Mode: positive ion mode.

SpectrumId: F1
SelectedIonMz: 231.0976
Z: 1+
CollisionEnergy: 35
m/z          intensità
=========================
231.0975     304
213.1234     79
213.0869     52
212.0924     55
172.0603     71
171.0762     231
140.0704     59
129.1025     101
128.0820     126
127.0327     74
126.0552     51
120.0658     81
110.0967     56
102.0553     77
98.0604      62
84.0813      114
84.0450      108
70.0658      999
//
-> Ion formula C9H15N2O5+; adduct and structure open. Confidence 0.99. tR 9.7 min.
Peak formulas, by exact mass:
  m/z 70.0658 C4H8N+
  m/z 84.0450 C4H6NO+
  m/z 84.0813 C5H10N+
  m/z 98.0604 C5H8NO+
  m/z 102.0553 C4H8NO2+
  m/z 110.0967 C7H12N+
  m/z 120.0658 C4H10NO3+
  m/z 126.0552 C6H8NO2+
  m/z 129.1025 C6H13N2O+
  m/z 140.0704 C7H10NO2+ (C2H5NO3 lost)
  m/z 171.0762 C7H11N2O3+ (C2H4O2 lost)
  m/z 172.0603 C7H10NO4+ (C2H5NO lost)
  m/z 213.0869 C9H13N2O4+ (H2O lost)
  m/z 231.0975 C9H15N2O5+ precursor

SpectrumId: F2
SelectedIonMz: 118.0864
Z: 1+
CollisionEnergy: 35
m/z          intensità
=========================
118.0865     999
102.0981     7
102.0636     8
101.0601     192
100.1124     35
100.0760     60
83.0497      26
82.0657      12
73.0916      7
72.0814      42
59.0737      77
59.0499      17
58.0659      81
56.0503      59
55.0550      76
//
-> Formula C5H11NO2, ion [M+H]+. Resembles 5-aminopentanoate (NCCCCC(=O)O) but not peak for peak; possibly an isomer. The spectrum does not separate it from 3-Amino-2,2-dimethylpropanoic acid (CC(C)(CN)C(=O)O). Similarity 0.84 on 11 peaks. tR 9.7 min.
Peak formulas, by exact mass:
  m/z 55.0550 C4H7+ (CH5NO2 lost)
  m/z 56.0503 C3H6N+ (C2H6O2 lost)
  m/z 58.0659 C3H8N+ (C2H4O2 lost)
  m/z 59.0499 C3H7O+ (C2H5NO lost)
  m/z 72.0814 C4H10N+ (CH2O2 lost)
  m/z 82.0657 C5H8N+ (2 H2O lost)
  m/z 83.0497 C5H7O+ (H2O + NH3 lost)
  m/z 100.0760 C5H10NO+ (H2O lost)
  m/z 101.0601 C5H9O2+ (NH3 lost)
  m/z 118.0865 C5H12NO2+ precursor

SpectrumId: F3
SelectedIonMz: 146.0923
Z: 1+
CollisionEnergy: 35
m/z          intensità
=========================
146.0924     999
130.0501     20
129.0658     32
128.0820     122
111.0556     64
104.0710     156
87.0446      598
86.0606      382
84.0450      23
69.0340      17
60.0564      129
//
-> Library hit: 4-guanidinobutanoic acid; C5H11N3O2; [M+H]+; C(=O)(O)CCCN=C(N)N. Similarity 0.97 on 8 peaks. tR 9.7 min.
Peak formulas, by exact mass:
  m/z 69.0340 C4H5O+ (CH7N3O lost)
  m/z 86.0606 C4H8NO+ (CH4N2O lost)
  m/z 87.0446 C4H7O2+ (piece *CCCC(=O)O)
  m/z 104.0710 C4H10NO2+ (CH2N2 lost)
  m/z 111.0556 C5H7N2O+ (H2O + NH3 lost)
  m/z 128.0820 C5H10N3O+ (H2O lost)
  m/z 129.0658 C5H9N2O2+ (NH3 lost)
  m/z 146.0924 C5H12N3O2+ precursor

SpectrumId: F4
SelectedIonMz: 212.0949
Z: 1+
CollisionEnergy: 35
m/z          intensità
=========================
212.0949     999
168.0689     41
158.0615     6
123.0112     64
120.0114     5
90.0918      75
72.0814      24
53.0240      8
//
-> Ion formula C7H18NO4S+; adduct and structure open. Confidence 1.00. tR 9.7 min.
Peak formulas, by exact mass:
  m/z 72.0814 C4H10N+
  m/z 90.0918 C4H12NO+
  m/z 123.0112 C3H7O3S+ (C4H11NO lost)
  m/z 168.0689 C5H14NO3S+ (C2H4O lost)
  m/z 212.0949 C7H18NO4S+ precursor

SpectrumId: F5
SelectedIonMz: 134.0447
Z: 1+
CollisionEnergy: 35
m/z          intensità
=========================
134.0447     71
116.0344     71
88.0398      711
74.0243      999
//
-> Ion formula C4H8NO4+; adduct and structure open. Class: Carboxylic acids and derivatives. Confidence 1.00. tR 9.7 min.
Peak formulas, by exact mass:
  m/z 74.0243 C2H4NO2+ (C2H4O2 lost)
  m/z 88.0398 C3H6NO2+ (CH2O2 lost)
  m/z 116.0344 C4H6NO3+ (H2O lost)
  m/z 134.0447 C4H8NO4+ precursor

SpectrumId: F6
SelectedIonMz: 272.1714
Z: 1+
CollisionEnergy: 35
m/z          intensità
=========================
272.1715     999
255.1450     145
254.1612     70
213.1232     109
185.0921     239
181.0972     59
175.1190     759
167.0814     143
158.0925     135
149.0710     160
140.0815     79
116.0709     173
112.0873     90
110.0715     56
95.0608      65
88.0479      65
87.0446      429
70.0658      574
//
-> Ion C11H22N5O3+, likely [M+H]+ of C11H21N5O3; structure open. Confidence 1.00. tR 9.8 min.
Peak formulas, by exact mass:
  m/z 70.0658 C4H8N+
  m/z 87.0446 C4H7O2+
  m/z 95.0608 C5H7N2+
  m/z 110.0715 C5H8N3+
  m/z 112.0873 C5H10N3+
  m/z 116.0709 C5H10NO2+
  m/z 140.0815 C6H10N3O+
  m/z 149.0710 C8H9N2O+
  m/z 158.0925 C6H12N3O2+
  m/z 167.0814 C8H11N2O2+
  m/z 175.1190 C6H15N4O2+ (C5H7NO lost)
  m/z 181.0972 C9H13N2O2+ (C2H9N3O lost)
  m/z 185.0921 C8H13N2O3+ (C3H9N3 lost)
  m/z 213.1232 C10H17N2O3+ (CH5N3 lost)
  m/z 254.1612 C11H20N5O2+ (H2O lost)
  m/z 255.1450 C11H19N4O3+ (NH3 lost)
  m/z 272.1715 C11H22N5O3+ precursor

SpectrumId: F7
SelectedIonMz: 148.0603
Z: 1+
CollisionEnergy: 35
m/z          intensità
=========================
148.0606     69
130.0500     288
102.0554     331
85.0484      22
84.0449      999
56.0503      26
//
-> Level 2: glutamic acid | C5H9NO4 | [M+H]+ | NC(CCC(=O)O)C(=O)O. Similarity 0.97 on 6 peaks. tR 9.8 min.
Peak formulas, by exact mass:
  m/z 56.0503 C3H6N+ (C2H4O4 lost)
  m/z 84.0449 C4H6NO+ (CH2O2 + H2O lost)
  m/z 102.0554 C4H8NO2+ (CH2O2 lost)
  m/z 130.0500 C5H8NO3+ (H2O lost)
  m/z 148.0606 C5H10NO4+ precursor

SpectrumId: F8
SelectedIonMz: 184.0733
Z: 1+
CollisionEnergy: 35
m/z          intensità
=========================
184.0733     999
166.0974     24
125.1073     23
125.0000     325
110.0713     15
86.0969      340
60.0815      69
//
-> [M]+ of C5H15NO4P: Phosphocholine, C[N+](C)(C)CCOP(=O)([O-])O. Confidence 0.95. tR 9.8 min.
Ranked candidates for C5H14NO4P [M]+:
  Phosphocholine, C[N+](C)(C)CCOP(=O)([O-])O: 0.95
  not listed: 0.05
Peak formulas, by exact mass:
  m/z 60.0815 C3H10N+ protonated trimethylamine
  m/z 86.0969 C5H12N+ (H3PO4 lost)
  m/z 125.0000 C2H6O4P+ (C3H9N lost)
  m/z 184.0733 C5H15NO4P+ precursor

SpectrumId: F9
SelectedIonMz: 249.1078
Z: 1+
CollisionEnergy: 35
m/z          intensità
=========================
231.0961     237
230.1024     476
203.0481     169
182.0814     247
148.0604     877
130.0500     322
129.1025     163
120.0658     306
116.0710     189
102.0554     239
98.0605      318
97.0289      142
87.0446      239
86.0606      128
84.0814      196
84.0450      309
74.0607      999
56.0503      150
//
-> Ion C9H17N2O6+, likely [M+H]+ of C9H16N2O6; structure open. Confidence 1.00. tR 9.8 min.
Peak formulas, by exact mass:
  m/z 56.0503 C3H6N+
  m/z 74.0607 C3H8NO+
  m/z 84.0450 C4H6NO+
  m/z 84.0814 C5H10N+
  m/z 86.0606 C4H8NO+
  m/z 87.0446 C4H7O2+
  m/z 97.0289 C5H5O2+
  m/z 98.0605 C5H8NO+
  m/z 102.0554 C4H8NO2+
  m/z 116.0710 C5H10NO2+
  m/z 120.0658 C4H10NO3+
  m/z 129.1025 C6H13N2O+
  m/z 130.0500 C5H8NO3+
  m/z 148.0604 C5H10NO4+

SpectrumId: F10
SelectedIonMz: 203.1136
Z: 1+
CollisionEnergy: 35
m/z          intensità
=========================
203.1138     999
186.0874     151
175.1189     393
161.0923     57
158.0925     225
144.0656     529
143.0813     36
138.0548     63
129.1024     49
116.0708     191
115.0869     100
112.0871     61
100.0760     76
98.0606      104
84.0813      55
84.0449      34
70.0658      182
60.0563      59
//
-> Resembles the [M+H]+ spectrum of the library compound (CCC(=O)NC(CCCN=C(N)N)C(=O)O, m/z 231.1452); the precursor differs by -C2H4. Formula C7H14N4O3, [M+H]+. Treat the relationship as a lead only. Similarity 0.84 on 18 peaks. tR 9.8 min.
Peak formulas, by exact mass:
  m/z 70.0658 C4H8N+
  m/z 98.0606 C5H8NO+
  m/z 100.0760 C5H10NO+
  m/z 112.0871 C5H10N3+ (C2H5NO3 lost)
  m/z 115.0869 C5H11N2O+ (C2H4N2O2 lost)
  m/z 116.0708 C5H10NO2+ (C2H5N3O lost)
  m/z 143.0813 C6H11N2O2+ (CH4N2O lost)
  m/z 144.0656 C6H10NO3+ (CH5N3 lost)
  m/z 158.0925 C6H12N3O2+ (CH3NO lost)
  m/z 161.0923 C6H13N2O3+ (CH2N2 lost)
  m/z 175.1189 C6H15N4O2+ (CO lost)
  m/z 186.0874 C7H12N3O3+ (NH3 lost)
  m/z 203.1138 C7H15N4O3+ precursor

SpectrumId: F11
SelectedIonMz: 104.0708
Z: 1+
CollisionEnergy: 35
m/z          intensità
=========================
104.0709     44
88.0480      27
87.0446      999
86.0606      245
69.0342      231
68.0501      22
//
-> Ion formula C4H10NO2+; adduct and structure open. Confidence 1.00. tR 9.8 min.
Peak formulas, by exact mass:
  m/z 69.0342 C4H5O+ (H2O + NH3 lost)
  m/z 86.0606 C4H8NO+ (H2O lost)
  m/z 87.0446 C4H7O2+ (NH3 lost)
  m/z 104.0709 C4H10NO2+ precursor

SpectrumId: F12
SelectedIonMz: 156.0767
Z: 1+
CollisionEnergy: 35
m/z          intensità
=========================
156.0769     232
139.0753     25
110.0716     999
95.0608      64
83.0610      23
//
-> Ion formula C6H10N3O2+; adduct and structure open. May be an in-source fragment. Confidence 1.00. tR 9.8 min.
Peak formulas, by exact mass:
  m/z 95.0608 C5H7N2+ (CH3NO2 lost)
  m/z 110.0716 C5H8N3+ (CH2O2 lost)
  m/z 156.0769 C6H10N3O2+ precursor

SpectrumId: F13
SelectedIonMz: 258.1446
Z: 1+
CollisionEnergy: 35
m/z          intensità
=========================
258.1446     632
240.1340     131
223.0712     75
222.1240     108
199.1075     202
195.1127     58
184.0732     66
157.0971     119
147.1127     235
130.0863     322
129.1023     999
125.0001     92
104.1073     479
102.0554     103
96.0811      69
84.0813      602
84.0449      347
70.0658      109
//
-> Ion formula C11H20N3O4+; adduct and structure open. Confidence 0.99. tR 9.8 min.
Peak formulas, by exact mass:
  m/z 70.0658 C4H8N+
  m/z 84.0449 C4H6NO+
  m/z 84.0813 C5H10N+
  m/z 96.0811 C6H10N+
  m/z 102.0554 C4H8NO2+
  m/z 104.1073 C5H14NO+
  m/z 129.1023 C6H13N2O+
  m/z 130.0863 C6H12NO2+
  m/z 147.1127 C6H15N2O2+
  m/z 157.0971 C7H13N2O2+
  m/z 195.1127 C10H15N2O2+ (CH5NO2 lost)
  m/z 199.1075 C9H15N2O3+ (C2H5NO lost)
  m/z 222.1240 C11H16N3O2+ (2 H2O lost)
  m/z 240.1340 C11H18N3O3+ (H2O lost)
  m/z 258.1446 C11H20N3O4+ precursor

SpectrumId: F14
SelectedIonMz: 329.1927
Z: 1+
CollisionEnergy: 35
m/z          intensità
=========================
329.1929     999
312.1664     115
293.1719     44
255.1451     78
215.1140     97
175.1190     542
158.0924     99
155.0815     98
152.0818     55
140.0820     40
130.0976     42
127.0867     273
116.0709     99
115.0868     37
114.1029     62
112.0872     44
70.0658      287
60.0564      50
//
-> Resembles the [M+H]+ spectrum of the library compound (CCC(C)C(N)C(=O)N1CCCC1C(=O)NC(CCCN=C(N)N)C(=O)O, m/z 385.2558); the precursor differs by -C4H8. That gives C13H24N6O4 ([M+H]+). The scaffold is a hypothesis. tR 9.8 min.
Peak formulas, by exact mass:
  m/z 70.0658 C4H8N+
  m/z 112.0872 C5H10N3+
  m/z 114.1029 C5H12N3+
  m/z 115.0868 C5H11N2O+
  m/z 116.0709 C5H10NO2+
  m/z 127.0867 C6H11N2O+
  m/z 130.0976 C5H12N3O+
  m/z 140.0820 C6H10N3O+
  m/z 155.0815 C7H11N2O2+
  m/z 158.0924 C6H12N3O2+
  m/z 175.1190 C6H15N4O2+
  m/z 255.1451 C11H19N4O3+ (C2H6N2O lost)
  m/z 293.1719 C13H21N6O2+ (2 H2O lost)
  m/z 312.1664 C13H22N5O4+ (NH3 lost)
  m/z 329.1929 C13H25N6O4+ precursor

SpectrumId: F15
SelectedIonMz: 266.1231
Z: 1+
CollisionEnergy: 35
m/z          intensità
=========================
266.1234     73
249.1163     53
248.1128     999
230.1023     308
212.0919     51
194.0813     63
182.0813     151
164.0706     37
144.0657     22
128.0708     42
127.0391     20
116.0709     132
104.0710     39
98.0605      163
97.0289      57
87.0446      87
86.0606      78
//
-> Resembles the [M+H]+ spectrum of a known compound (O=CC(NCC(O)CO)C(O)C(O)C(O)CO, m/z 254.1234); the precursor differs by +C. Ion C10H20NO7+, neutral C10H19NO7. Treat the relationship as a lead only. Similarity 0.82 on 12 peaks. tR 9.9 min.
Peak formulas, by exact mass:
  m/z 86.0606 C4H8NO+
  m/z 97.0289 C5H5O2+
  m/z 98.0605 C5H8NO+
  m/z 104.0710 C4H10NO2+
  m/z 116.0709 C5H10NO2+
  m/z 127.0391 C6H7O3+
  m/z 128.0708 C6H10NO2+
  m/z 144.0657 C6H10NO3+
  m/z 164.0706 C9H10NO2+
  m/z 182.0813 C9H12NO3+ (CH8O4 lost)
  m/z 194.0813 C10H12NO3+ (H8O4 lost)
  m/z 212.0919 C10H14NO4+ (3 H2O lost)
  m/z 230.1023 C10H16NO5+ (2 H2O lost)
  m/z 248.1128 C10H18NO6+ (H2O lost)
  m/z 266.1234 C10H20NO7+ precursor

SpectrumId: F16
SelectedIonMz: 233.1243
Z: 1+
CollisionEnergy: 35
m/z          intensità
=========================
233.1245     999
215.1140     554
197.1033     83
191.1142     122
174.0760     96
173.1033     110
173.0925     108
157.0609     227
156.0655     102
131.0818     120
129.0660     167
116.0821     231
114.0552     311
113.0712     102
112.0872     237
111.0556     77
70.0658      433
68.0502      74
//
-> Ion C8H17N4O4+, likely [M+H]+ of C8H16N4O4; structure open. Class: Carboxylic acids and derivatives. Confidence 0.99. tR 9.9 min.
Peak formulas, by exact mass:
  m/z 68.0502 C4H6N+
  m/z 70.0658 C4H8N+
  m/z 111.0556 C5H7N2O+
  m/z 112.0872 C5H10N3+
  m/z 113.0712 C5H9N2O+
  m/z 114.0552 C5H8NO2+
  m/z 116.0821 C4H10N3O+
  m/z 129.0660 C5H9N2O2+
  m/z 131.0818 C5H11N2O2+
  m/z 156.0655 C7H10NO3+ (CH7N3O lost)
  m/z 157.0609 C6H9N2O3+ (C2H8N2O lost)
  m/z 173.0925 C7H13N2O3+ (CH4N2O lost)
  m/z 173.1033 C6H13N4O2+ (C2H4O2 lost)
  m/z 174.0760 C7H12NO4+ (CH5N3 lost)
  m/z 191.1142 C6H15N4O3+ (C2H2O lost)
  m/z 197.1033 C8H13N4O2+ (2 H2O lost)
  m/z 215.1140 C8H15N4O3+ (H2O lost)
  m/z 233.1245 C8H17N4O4+ precursor

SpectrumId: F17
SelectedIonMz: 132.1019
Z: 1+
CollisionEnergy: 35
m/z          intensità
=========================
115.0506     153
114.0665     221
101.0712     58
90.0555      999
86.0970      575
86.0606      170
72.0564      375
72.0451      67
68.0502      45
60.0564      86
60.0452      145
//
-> Ion C6H14NO2+, likely [M+H]+ of C6H13NO2; structure open. Confidence 0.99. tR 9.9 min.
Ranked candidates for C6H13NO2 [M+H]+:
  2-(propan-2-ylamino)propanoic acid, CC(C)NC(C)C(=O)O: 0.32
  Leucine, CC(C)CC(N)C(=O)O: 0.10
  2-(propylamino)propanoic acid, CCCNC(C)C(=O)O: 0.03
  not listed: 0.55
Peak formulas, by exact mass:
  m/z 60.0452 C2H6NO+ (C4H8O lost)
  m/z 68.0502 C4H6N+ (C2H8O2 lost)
  m/z 72.0451 C3H6NO+ (C3H8O lost)
  m/z 86.0606 C4H8NO+ (C2H6O lost)
  m/z 86.0970 C5H12N+ (CH2O2 lost)
  m/z 90.0555 C3H8NO2+ (C3H6 lost)

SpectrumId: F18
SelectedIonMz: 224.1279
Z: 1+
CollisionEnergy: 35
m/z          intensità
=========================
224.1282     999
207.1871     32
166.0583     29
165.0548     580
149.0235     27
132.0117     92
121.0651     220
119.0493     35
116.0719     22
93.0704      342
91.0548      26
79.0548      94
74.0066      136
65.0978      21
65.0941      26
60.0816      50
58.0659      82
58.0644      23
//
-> Ion formula C12H18NO3+; adduct and structure open. Confidence 1.00. tR 9.9 min.
Ranked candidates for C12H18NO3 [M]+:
  tyrosine betaine, C[N+](C)(C)C(Cc1ccc(O)cc1)C(=O)O: 0.10
  C[N+](C)(C)CC(OC(=O)O)c1ccccc1 (in silico): 0.05
  not listed: 0.85
Peak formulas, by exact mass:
  m/z 58.0659 C3H8N+
  m/z 60.0816 C3H10N+
  m/z 79.0548 C6H7+
  m/z 91.0548 C7H7+
  m/z 93.0704 C7H9+
  m/z 119.0493 C8H7O+
  m/z 121.0651 C8H9O+
  m/z 165.0548 C9H9O3+ (C3H9N lost)
  m/z 224.1282 C12H18NO3+ precursor

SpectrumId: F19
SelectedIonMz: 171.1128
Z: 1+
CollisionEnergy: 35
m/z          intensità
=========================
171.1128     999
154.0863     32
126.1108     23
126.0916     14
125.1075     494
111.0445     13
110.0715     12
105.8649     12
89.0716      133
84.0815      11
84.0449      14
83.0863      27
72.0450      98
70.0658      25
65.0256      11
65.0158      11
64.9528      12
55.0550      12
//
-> Ion C8H15N2O2+, likely [M+H]+ of C8H14N2O2; structure open. Confidence 0.83. tR 9.9 min.
Peak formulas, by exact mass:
  m/z 70.0658 C4H8N+
  m/z 72.0450 C3H6NO+ (C5H9NO lost)
  m/z 83.0863 C6H11+ (C2H4N2O2 lost)
  m/z 89.0716 C3H9N2O+ (C5H6O lost)
  m/z 125.1075 C7H13N2+ (CH2O2 lost)
  m/z 154.0863 C8H12NO2+ (NH3 lost)
  m/z 171.1128 C8H15N2O2+ precursor

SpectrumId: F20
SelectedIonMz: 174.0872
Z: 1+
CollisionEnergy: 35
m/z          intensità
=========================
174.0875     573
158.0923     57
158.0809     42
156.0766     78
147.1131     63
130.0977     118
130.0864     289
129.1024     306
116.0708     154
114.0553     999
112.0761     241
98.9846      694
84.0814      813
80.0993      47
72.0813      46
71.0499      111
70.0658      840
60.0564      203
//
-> Ion C6H12N3O3+, likely [M+H]+ of C6H11N3O3; structure open. Confidence 0.84. tR 9.9 min.
Ranked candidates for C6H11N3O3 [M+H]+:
  2-oxoarginine, N=C(N)NCCCC(=O)C(=O)O: 0.35
  not listed: 0.65
Peak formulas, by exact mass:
  m/z 70.0658 C4H8N+
  m/z 71.0499 C4H7O+
  m/z 72.0813 C4H10N+
  m/z 84.0814 C5H10N+ (CH2N2O3 lost)
  m/z 114.0553 C5H8NO2+ (CH4N2O lost)
  m/z 116.0708 C5H10NO2+ (CH2N2O lost)
  m/z 130.0977 C5H12N3O+ (CO2 lost)
  m/z 156.0766 C6H10N3O2+ (H2O lost)
  m/z 174.0875 C6H12N3O3+ precursor

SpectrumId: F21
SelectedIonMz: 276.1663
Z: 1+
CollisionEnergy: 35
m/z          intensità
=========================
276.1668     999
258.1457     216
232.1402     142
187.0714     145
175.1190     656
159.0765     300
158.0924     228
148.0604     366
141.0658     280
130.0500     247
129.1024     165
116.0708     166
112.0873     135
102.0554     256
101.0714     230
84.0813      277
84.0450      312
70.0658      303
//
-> Ion C10H22N5O4+, likely [M+H]+ of C10H21N5O4; structure open. Class: Carboxylic acids and derivatives. Confidence 0.97. tR 9.9 min.
Ranked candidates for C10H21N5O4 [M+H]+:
  Arginylthreonine, CC(O)C(NC(=O)C(N)CCCNC(=N)N)C(=O)O: 0.23
  CC(O)C(N)C(=O)NC(CCCN=C(N)N)C(=O)O: 0.18
  not listed: 0.59
Peak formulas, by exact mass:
  m/z 70.0658 C4H8N+
  m/z 84.0450 C4H6NO+
  m/z 84.0813 C5H10N+
  m/z 101.0714 C4H9N2O+
  m/z 102.0554 C4H8NO2+
  m/z 112.0873 C5H10N3+
  m/z 116.0708 C5H10NO2+
  m/z 129.1024 C6H13N2O+
  m/z 130.0500 C5H8NO3+
  m/z 141.0658 C6H9N2O2+
  m/z 148.0604 C5H10NO4+
  m/z 158.0924 C6H12N3O2+
  m/z 159.0765 C6H11N2O3+
  m/z 175.1190 C6H15N4O2+
  m/z 187.0714 C7H11N2O4+ (C3H11N3 lost)
  m/z 232.1402 C8H18N5O3+ (C2H4O lost)
  m/z 276.1668 C10H22N5O4+ precursor

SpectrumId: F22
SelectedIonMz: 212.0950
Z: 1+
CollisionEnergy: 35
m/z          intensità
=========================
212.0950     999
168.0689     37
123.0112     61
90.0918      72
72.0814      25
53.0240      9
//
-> Ion formula C7H18NO4S+; adduct and structure open. Confidence 1.00. tR 9.9 min.
Ranked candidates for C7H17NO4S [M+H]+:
  C[N+](C)(CCO)CCCS(=O)(=O)[O-]: 0.30
  not listed: 0.70
Peak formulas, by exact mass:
  m/z 72.0814 C4H10N+
  m/z 90.0918 C4H12NO+
  m/z 123.0112 C3H7O3S+ (C4H11NO lost)
  m/z 168.0689 C5H14NO3S+ (C2H4O lost)
  m/z 212.0950 C7H18NO4S+ precursor

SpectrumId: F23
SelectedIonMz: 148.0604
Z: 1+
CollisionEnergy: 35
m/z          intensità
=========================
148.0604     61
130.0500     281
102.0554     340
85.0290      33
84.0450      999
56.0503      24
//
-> glutamic acid, C5H9NO4, [M+H]+, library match (level 2). SMILES NC(CCC(=O)O)C(=O)O. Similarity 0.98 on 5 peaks. Co-elutes with F21, which gives this ion as a fragment: possibly formed in the source. tR 9.9 min.
Peak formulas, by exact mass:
  m/z 56.0503 C3H6N+ (C2H4O4 lost)
  m/z 84.0450 C4H6NO+ (CH2O2 + H2O lost)
  m/z 85.0290 C4H5O2+ (CH5NO2 lost)
  m/z 102.0554 C4H8NO2+ (CH2O2 lost)
  m/z 130.0500 C5H8NO3+ (H2O lost)
  m/z 148.0604 C5H10NO4+ precursor

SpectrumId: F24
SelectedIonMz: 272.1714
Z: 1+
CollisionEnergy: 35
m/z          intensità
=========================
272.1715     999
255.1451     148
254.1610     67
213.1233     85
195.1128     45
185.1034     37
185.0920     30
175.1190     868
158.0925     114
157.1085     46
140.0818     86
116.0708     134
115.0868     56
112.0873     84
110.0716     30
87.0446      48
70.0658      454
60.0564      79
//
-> C11H21N5O3, [M+H]+: Prolylarginine or an isomer (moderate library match). N=C(N)NCCCC(NC(=O)C1CCCN1)C(=O)O. tR 9.9 min.
Peak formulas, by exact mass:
  m/z 70.0658 C4H8N+
  m/z 110.0716 C5H8N3+
  m/z 112.0873 C5H10N3+
  m/z 115.0868 C5H11N2O+
  m/z 116.0708 C5H10NO2+
  m/z 140.0818 C6H10N3O+
  m/z 157.1085 C6H13N4O+
  m/z 158.0925 C6H12N3O2+
  m/z 175.1190 C6H15N4O2+ (C5H7NO lost)
  m/z 195.1128 C10H15N2O2+ (CH7N3O lost)
  m/z 213.1233 C10H17N2O3+ (CH5N3 lost)
  m/z 254.1610 C11H20N5O2+ (H2O lost)
  m/z 255.1451 C11H19N4O3+ (NH3 lost)
  m/z 272.1715 C11H22N5O3+ precursor

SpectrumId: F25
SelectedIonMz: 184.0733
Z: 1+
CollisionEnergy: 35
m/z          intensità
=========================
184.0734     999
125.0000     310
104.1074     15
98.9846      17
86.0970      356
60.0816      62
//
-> Ion formula C5H15NO4P+; adduct and structure open. Confidence 1.00. tR 9.9 min.
Peak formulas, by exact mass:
  m/z 60.0816 C3H10N+
  m/z 86.0970 C5H12N+ (H3PO4 lost)
  m/z 98.9846 H4O4P+ (C5H11N lost)
  m/z 104.1074 C5H14NO+ (HPO3 lost)
  m/z 125.0000 C2H6O4P+ (C3H9N lost)
  m/z 184.0734 C5H15NO4P+ precursor

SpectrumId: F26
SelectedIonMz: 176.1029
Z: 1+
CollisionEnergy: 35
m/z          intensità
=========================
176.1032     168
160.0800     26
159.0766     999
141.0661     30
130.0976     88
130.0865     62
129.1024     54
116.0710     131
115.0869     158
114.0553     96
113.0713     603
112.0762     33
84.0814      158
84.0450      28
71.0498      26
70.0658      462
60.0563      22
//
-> [M+H]+ of Citrulline (C6H13N3O3); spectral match. NC(=O)NCCCC(N)C(=O)O. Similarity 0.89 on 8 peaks. tR 9.9 min.
Peak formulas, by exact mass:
  m/z 70.0658 C4H8N+
  m/z 113.0713 C5H9N2O+ (CH5NO2 lost)
  m/z 114.0553 C5H8NO2+ (CH6N2O lost)
  m/z 115.0869 C5H11N2O+ (CH3NO2 lost)
  m/z 116.0710 C5H10NO2+ (piece *CCCC(N)C(=O)O)
  m/z 141.0661 C6H9N2O2+ (H2O + NH3 lost)
  m/z 159.0766 C6H11N2O3+ (NH3 lost)
  m/z 176.1032 C6H14N3O3+ precursor

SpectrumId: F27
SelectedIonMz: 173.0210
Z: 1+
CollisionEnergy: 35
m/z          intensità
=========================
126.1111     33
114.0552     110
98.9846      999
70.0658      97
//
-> Ion formula C3H10O6P+; adduct and structure open. May be an in-source fragment. Confidence 0.92. tR 10.0 min.
Peak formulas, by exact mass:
  m/z 98.9846 H4O4P+ (C3H6O2 lost)

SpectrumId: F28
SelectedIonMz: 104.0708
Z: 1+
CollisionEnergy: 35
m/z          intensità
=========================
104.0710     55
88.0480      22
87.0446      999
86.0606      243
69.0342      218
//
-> Ion formula C4H10NO2+; adduct and structure open. Confidence 1.00. tR 10.0 min.
Peak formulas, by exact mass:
  m/z 69.0342 C4H5O+ (H2O + NH3 lost)
  m/z 86.0606 C4H8NO+ (H2O lost)
  m/z 87.0446 C4H7O2+ (NH3 lost)
  m/z 104.0710 C4H10NO2+ precursor

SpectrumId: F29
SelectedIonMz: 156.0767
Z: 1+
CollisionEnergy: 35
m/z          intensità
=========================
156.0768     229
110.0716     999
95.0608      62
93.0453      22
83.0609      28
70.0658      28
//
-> Ion formula C6H10N3O2+; adduct and structure open. May be an in-source fragment. Confidence 1.00. tR 10.0 min.
Peak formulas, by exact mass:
  m/z 95.0608 C5H7N2+ (CH3NO2 lost)
  m/z 110.0716 C5H8N3+ (CH2O2 lost)
  m/z 156.0768 C6H10N3O2+ precursor

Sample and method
Organism or sample type: Bacteroides thetaiotaomicron
Mass spectrometer: Thermo Q-Exactive HF
Strain: ATCC 29148
Time: 24 h
Treatment: 13C-labelled inulin tracer
Material: microbial cells
Method: HILIC-HRMS
Data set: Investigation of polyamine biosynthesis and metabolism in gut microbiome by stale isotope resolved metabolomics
